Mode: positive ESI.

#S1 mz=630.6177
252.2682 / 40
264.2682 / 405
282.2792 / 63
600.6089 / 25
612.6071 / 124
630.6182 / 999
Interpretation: Fragments: 612.6071 C42H78NO+, 600.6089 C41H78NO+, 282.2792 C18H36NO+, 264.2682 C18H34N+, 252.2682 C17H34N+. Composition C42H80NO2+; not identified further. Likely class: Sphingolipids. (p = 1.00). It comes off at 8.5 min.

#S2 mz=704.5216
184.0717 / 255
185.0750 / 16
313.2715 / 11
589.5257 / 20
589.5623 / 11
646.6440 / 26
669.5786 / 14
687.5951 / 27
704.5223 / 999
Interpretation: Lipid: PC 30:1 (C38H74NO8P, [M+H]+). It comes off at 8.5 min.

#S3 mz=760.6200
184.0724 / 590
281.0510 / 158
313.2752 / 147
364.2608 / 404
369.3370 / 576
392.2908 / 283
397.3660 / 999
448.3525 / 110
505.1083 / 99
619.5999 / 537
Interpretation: Fragments: 619.5999 C41H79O3+, 397.3660 C25H49O3+, 392.2908 C20H43NO4P+, 369.3370 C23H45O3+, 364.2608 C18H39NO4P+, 184.0724 C5H15NO4P+. Composition C43H87NO7P+; not identified further. Likely class: Glycerophospholipids. (p = 0.93). It comes off at 8.5 min.

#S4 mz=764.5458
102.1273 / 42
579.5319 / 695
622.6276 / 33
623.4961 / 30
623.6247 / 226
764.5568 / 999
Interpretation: Main product ions: 579.5319 C37H71O4+, 102.1273 C6H16N+. Level 3: PS 34:0 | C40H78NO10P | [M+H]+. Sum composition; the individual chains are not resolved. It comes off at 8.5 min.

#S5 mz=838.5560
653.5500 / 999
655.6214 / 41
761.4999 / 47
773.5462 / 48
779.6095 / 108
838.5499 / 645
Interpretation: Lipid: PS 40:5 (C46H80NO10P, [M+H]+). It comes off at 8.5 min.

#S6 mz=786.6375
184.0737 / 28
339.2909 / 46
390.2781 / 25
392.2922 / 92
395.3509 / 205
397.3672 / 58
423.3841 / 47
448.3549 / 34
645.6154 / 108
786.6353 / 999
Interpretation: Assigned ions: 645.6154 C43H81O3+, 423.3841 C27H51O3+, 397.3672 C25H49O3+, 395.3509 C25H47O3+. Composition C45H89NO7P+; not identified further. Likely class: Glycerophospholipids. (p = 1.00). It comes off at 8.6 min.

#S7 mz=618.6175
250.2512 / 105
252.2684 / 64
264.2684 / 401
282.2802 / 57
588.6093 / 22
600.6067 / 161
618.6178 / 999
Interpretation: Assigned ions: 600.6067 C41H78NO+, 264.2684 C18H34N+, 252.2684 C17H34N+, 250.2512 C17H32N+. Level 3: Cer 18:1;O2/23:0 | C41H81NO3 | [M+H-H2O]+. It comes off at 8.7 min.

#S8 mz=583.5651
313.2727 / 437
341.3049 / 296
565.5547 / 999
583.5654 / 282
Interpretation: Main product ions: 565.5547 C37H73O3+, 341.3049 C21H41O3+, 313.2727 C19H37O3+. Composition C37H75O4+; not identified further. Likely class: Glycerolipids. (p = 1.00). It comes off at 8.8 min.

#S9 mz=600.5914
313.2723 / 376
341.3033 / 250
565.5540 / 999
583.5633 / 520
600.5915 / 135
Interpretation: Peaks explained: 583.5633 C37H75O4+, 565.5540 C37H73O3+. C37H78NO4+; most likely C37H74O4 as [M+NH4]+. No structure assigned. Likely class: Glycerolipids. (p = 0.99). It comes off at 8.8 min.

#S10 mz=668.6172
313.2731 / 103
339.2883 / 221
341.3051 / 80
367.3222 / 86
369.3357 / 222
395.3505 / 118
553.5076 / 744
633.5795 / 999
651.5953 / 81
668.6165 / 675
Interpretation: Peaks explained: 633.5795 C41H77O4+, 369.3357 C23H45O3+. Composition C41H82NO5+; not identified further. Likely class: Glycerolipids. (p = 1.00). It comes off at 8.9 min.

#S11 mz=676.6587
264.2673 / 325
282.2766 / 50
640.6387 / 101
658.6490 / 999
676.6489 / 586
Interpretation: Main product ions: 658.6490 C44H84NO2+, 640.6387 C44H82NO+, 264.2673 C18H34N+. Cer 18:1;O2/26:1, C44H85NO3, [M+H]+; ceramide by its class-specific fragments. It comes off at 8.9 min.

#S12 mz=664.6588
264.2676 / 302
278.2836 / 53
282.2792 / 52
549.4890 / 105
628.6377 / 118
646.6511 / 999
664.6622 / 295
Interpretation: Peaks explained: 646.6511 C43H84NO2+, 628.6377 C43H82NO+, 282.2792 C18H36NO+, 278.2836 C19H36N+, 264.2676 C18H34N+. Fragments are those of a ceramide. Mass fits Cer 18:1;O2/25:0, C43H85NO3, as [M+H]+. It comes off at 9.1 min.

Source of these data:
Organism or sample type: Mus musculus
Sample metadata: treatment: BSA (control); method: QTOF positive mode; material: macrophages; genotype: RAGE knockout
Data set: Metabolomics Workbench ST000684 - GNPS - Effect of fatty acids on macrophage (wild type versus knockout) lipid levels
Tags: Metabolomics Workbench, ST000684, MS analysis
